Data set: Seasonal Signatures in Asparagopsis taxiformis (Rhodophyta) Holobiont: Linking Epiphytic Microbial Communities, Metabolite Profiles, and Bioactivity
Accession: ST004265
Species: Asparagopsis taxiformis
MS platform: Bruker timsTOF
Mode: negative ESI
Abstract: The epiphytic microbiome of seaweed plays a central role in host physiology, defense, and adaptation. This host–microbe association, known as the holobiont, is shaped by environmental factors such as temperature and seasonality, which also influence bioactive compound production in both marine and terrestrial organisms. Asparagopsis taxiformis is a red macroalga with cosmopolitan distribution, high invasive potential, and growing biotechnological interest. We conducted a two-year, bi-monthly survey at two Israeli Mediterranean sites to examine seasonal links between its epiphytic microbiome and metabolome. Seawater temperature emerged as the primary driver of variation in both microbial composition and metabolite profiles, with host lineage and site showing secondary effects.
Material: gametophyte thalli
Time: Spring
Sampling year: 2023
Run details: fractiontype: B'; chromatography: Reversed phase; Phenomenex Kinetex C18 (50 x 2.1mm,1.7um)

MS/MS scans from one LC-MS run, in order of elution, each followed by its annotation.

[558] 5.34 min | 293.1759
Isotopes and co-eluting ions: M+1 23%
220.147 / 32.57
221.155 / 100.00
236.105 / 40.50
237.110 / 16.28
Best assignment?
Ion C17H25O4-, likely [M-H]- of C17H26O4; structure open. (p = 0.96).
Structure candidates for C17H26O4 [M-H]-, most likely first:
CC(C)(C)C1=CC(O)(CCC(=O)O)C=C(C(C)(C)C)C1=O 11%
(3,5-ditert-butyl-4-hydroxyphenyl) 3-hydroxypropanoate, CC(C)(C)c1cc(OC(=O)CCO)cc(C(C)(C)C)c1O 8%
not listed 81%
Peak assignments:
m/z 220.147 C14H20O2-•
m/z 221.155 C14H21O2-
m/z 236.105 C13H16O4-•

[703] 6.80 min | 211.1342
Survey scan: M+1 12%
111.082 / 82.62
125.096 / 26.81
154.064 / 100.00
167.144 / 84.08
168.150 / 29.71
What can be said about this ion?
Ion C12H19O3-, likely [M-H]- of C12H20O3; structure open. (p = 0.96).
Structure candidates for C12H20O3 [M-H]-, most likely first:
2-tert-butyl-5,5-dimethyl-4-oxohex-2-enoic acid, CC(C)(C)C(=O)C=C(C(=O)O)C(C)(C)C 6%
3,3-bis(2-methylpropyl)oxolane-2,5-dione, CC(C)CC1(CC(C)C)CC(=O)OC1=O 6%
3,5-ditert-butyl-5-hydroxyfuran-2-one, CC(C)(C)C1=CC(O)(C(C)(C)C)OC1=O 6%
3,4-ditert-butyloxolane-2,5-dione, CC(C)(C)C1C(=O)OC(=O)C1C(C)(C)C 3%
not listed 79%
Peak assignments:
m/z 111.082 C7H11O-
m/z 154.064 C8H10O3-•
m/z 167.144 C11H19O-

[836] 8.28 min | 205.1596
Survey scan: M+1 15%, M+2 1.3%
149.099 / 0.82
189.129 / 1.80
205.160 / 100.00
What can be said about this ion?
Ion C14H21O-, likely [M-H]- of C14H22O; structure open. (p = 0.96).
Structure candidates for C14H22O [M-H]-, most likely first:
2,4-di-tert-Butylphenol, CC(C)(C)c1ccc(O)c(C(C)(C)C)c1 10%
not listed 90%
Peak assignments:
m/z 189.129 C13H17O-
m/z 205.160 C14H21O- precursor

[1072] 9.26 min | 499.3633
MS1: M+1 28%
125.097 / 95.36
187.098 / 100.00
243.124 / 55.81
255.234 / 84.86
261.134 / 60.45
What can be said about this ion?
Composition C28H51O7-; not identified further. Likely class: Glycerolipids. (p = 1.00).
Peak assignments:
m/z 125.097 C8H13O-
m/z 187.098 C9H15O4-
m/z 243.124 C12H19O5-
m/z 261.134 C12H21O6-

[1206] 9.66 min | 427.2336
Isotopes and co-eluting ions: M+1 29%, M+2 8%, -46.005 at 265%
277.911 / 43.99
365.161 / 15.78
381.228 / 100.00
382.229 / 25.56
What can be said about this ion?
Composition C22H35O8-; not identified further. (p = 0.97).
Peak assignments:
m/z 365.161 C19H25O7-
m/z 381.228 C21H33O6-

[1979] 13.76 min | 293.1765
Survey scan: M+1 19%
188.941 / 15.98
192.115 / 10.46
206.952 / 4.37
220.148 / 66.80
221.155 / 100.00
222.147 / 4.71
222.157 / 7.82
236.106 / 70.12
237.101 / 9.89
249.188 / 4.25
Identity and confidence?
Composition C17H25O4-; not identified further. (p = 1.00).
Peak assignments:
m/z 192.115 C12H16O2-•
m/z 220.148 C14H20O2-•
m/z 221.155 C14H21O2-
m/z 236.106 C13H16O4-•
